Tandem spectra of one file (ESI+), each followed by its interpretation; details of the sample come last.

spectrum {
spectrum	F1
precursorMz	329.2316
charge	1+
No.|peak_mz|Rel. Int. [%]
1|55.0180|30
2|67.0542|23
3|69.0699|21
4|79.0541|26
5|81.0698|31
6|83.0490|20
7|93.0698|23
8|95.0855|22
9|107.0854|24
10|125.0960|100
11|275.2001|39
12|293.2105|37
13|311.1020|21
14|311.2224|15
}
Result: Composition C18H33O5+; not identified further. RT 291 s.
Annotated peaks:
- m/z 311.2224 C18H31O4+ (H2O lost)
- m/z 293.2105 C18H29O3+ (2 H2O lost)
- m/z 275.2001 C18H27O2+ (3 H2O lost)
- m/z 125.0960 C8H13O+
- m/z 107.0854 C8H11+
- m/z 95.0855 C7H11+
- m/z 93.0698 C7H9+
- m/z 83.0490 C5H7O+
- m/z 81.0698 C6H9+
- m/z 79.0541 C6H7+
- m/z 69.0699 C5H9+
- m/z 67.0542 C5H7+
- m/z 55.0180 C3H3O+

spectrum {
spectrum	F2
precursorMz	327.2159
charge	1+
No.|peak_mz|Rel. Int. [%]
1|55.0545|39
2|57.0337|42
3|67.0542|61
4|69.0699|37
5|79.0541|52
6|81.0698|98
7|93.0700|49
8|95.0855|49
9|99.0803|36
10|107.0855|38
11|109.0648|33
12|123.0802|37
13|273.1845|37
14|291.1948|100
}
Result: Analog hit: FA 18:2;O3 | [M+H-H2O]+ | delta +15.9949 | +O. That gives C18H31O5+. Likely change: an extra oxygen (hydroxylated or oxidized form). Treat the relationship as a lead only. RT 292 s.
Annotated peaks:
- m/z 291.1948 C18H27O3+ (2 H2O lost)
- m/z 273.1845 C18H25O2+ (3 H2O lost)
- m/z 123.0802 C8H11O+
- m/z 109.0648 C7H9O+
- m/z 107.0855 C8H11+
- m/z 99.0803 C6H11O+
- m/z 95.0855 C7H11+
- m/z 93.0700 C7H9+
- m/z 81.0698 C6H9+
- m/z 79.0541 C6H7+
- m/z 69.0699 C5H9+
- m/z 67.0542 C5H7+
- m/z 55.0545 C4H7+

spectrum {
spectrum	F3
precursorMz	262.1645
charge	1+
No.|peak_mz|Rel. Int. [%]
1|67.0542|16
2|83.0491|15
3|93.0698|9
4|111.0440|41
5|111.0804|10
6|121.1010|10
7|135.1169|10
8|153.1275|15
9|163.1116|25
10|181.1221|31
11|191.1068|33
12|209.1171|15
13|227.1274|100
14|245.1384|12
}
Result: Likely formula C12H20O5 ([M+NH4]+, ion C12H24NO5+). RT 292 s.
Ranked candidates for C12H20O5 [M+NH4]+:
- 4-Oxododecanedioic acid, O=C(O)CCCCCCCC(=O)CCC(=O)O: 30%
- 6-Oxododecanedioic acid, O=C(O)CCCCCC(=O)CCCCC(=O)O: 4%
- other: 66%
Annotated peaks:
- m/z 245.1384 C12H21O5+ (NH3 lost)
- m/z 227.1274 C12H19O4+ (H2O + NH3 lost)
- m/z 209.1171 C12H17O3+ (2 H2O + NH3 lost)
- m/z 191.1068 C12H15O2+ (H9NO3 lost)
- m/z 181.1221 C11H17O2+ (CH7NO3 lost)
- m/z 163.1116 C11H15O+ (CH9NO4 lost)
- m/z 153.1275 C10H17O+
- m/z 135.1169 C10H15+
- m/z 121.1010 C9H13+
- m/z 111.0804 C7H11O+
- m/z 111.0440 C6H7O2+
- m/z 93.0698 C7H9+
- m/z 83.0491 C5H7O+
- m/z 67.0542 C5H7+

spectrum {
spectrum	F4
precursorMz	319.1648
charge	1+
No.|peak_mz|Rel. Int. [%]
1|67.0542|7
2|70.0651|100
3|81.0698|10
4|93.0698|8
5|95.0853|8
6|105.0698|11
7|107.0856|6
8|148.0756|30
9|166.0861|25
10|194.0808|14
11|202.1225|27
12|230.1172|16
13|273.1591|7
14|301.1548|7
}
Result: Likely formula C17H22N2O4 ([M+H]+, ion C17H23N2O4+). RT 293 s.
Annotated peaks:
- m/z 301.1548 C17H21N2O3+ (H2O lost)
- m/z 273.1591 C16H21N2O2+ (CH2O2 lost)
- m/z 230.1172 C14H16NO2+ (C3H7NO2 lost)
- m/z 202.1225 C13H16NO+
- m/z 194.0808 C10H12NO3+
- m/z 166.0861 C9H12NO2+
- m/z 148.0756 C9H10NO+
- m/z 107.0856 C8H11+
- m/z 105.0698 C8H9+
- m/z 95.0853 C7H11+
- m/z 93.0698 C7H9+
- m/z 81.0698 C6H9+
- m/z 70.0651 C4H8N+
- m/z 67.0542 C5H7+

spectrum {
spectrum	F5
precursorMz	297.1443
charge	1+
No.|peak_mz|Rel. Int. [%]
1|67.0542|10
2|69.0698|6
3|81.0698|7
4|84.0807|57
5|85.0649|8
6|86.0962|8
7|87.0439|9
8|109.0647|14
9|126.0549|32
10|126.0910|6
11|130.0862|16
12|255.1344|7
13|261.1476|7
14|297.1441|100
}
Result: Likely formula C14H20N2O5 ([M+H]+, ion C14H21N2O5+). Likely class: Carboxylic acids and derivatives. RT 293 s.
Ranked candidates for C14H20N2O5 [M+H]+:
- CC(=O)NC(CCCCn1ccc(=O)c(O)c1C)C(=O)O (in silico): 7%
- CC(=O)NC(CCCCn1cc(O)c(=O)cc1C)C(=O)O (in silico): 6%
- other: 87%
Annotated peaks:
- m/z 297.1441 C14H21N2O5+ (precursor)
- m/z 255.1344 C12H19N2O4+ (C2H2O lost)
- m/z 130.0862 C6H12NO2+
- m/z 126.0910 C7H12NO+
- m/z 126.0549 C6H8NO2+
- m/z 109.0647 C7H9O+
- m/z 87.0439 C4H7O2+
- m/z 86.0962 C5H12N+
- m/z 85.0649 C5H9O+
- m/z 84.0807 C5H10N+
- m/z 81.0698 C6H9+
- m/z 69.0698 C5H9+
- m/z 67.0542 C5H7+

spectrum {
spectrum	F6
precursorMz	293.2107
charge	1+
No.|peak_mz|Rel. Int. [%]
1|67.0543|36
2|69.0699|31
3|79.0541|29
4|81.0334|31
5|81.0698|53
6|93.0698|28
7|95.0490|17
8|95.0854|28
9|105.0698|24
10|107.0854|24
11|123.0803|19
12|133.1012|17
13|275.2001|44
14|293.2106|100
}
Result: Composition C18H29O3+; not identified further. RT 293 s.
Annotated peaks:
- m/z 293.2106 C18H29O3+ (precursor)
- m/z 275.2001 C18H27O2+ (H2O lost)
- m/z 133.1012 C10H13+
- m/z 123.0803 C8H11O+
- m/z 107.0854 C8H11+
- m/z 105.0698 C8H9+
- m/z 95.0854 C7H11+
- m/z 95.0490 C6H7O+
- m/z 93.0698 C7H9+
- m/z 81.0698 C6H9+
- m/z 81.0334 C5H5O+
- m/z 79.0541 C6H7+
- m/z 69.0699 C5H9+
- m/z 67.0543 C5H7+

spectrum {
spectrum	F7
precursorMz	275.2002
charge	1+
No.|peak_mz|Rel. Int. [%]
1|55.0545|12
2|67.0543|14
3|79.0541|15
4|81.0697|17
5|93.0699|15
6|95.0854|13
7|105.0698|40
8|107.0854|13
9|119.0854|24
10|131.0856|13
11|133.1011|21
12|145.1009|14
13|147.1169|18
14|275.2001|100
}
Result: Composition C18H27O2+; not identified further. RT 293 s.
Annotated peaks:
- m/z 275.2001 C18H27O2+ (precursor)
- m/z 147.1169 C11H15+
- m/z 145.1009 C11H13+
- m/z 133.1011 C10H13+
- m/z 131.0856 C10H11+
- m/z 119.0854 C9H11+
- m/z 107.0854 C8H11+
- m/z 105.0698 C8H9+
- m/z 95.0854 C7H11+
- m/z 93.0699 C7H9+
- m/z 81.0697 C6H9+
- m/z 79.0541 C6H7+
- m/z 67.0543 C5H7+
- m/z 55.0545 C4H7+

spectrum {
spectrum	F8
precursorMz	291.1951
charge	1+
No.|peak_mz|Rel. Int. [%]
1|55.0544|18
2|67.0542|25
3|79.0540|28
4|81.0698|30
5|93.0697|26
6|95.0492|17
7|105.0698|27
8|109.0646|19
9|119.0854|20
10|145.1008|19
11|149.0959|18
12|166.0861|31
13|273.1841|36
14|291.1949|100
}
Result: Composition C18H27O3+; not identified further. May be an in-source fragment. RT 294 s.
Annotated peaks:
- m/z 291.1949 C18H27O3+ (precursor)
- m/z 273.1841 C18H25O2+ (H2O lost)
- m/z 149.0959 C10H13O+
- m/z 145.1008 C11H13+
- m/z 119.0854 C9H11+
- m/z 109.0646 C7H9O+
- m/z 105.0698 C8H9+
- m/z 95.0492 C6H7O+
- m/z 93.0697 C7H9+
- m/z 81.0698 C6H9+
- m/z 79.0540 C6H7+
- m/z 67.0542 C5H7+
- m/z 55.0544 C4H7+

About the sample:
Species: Mus musculus
Mass spectrometer: Q Exactive
Extract: 70% methanol
Genotype: wild type
Material: feces
Data set: BAAT knockout mouse metabolome
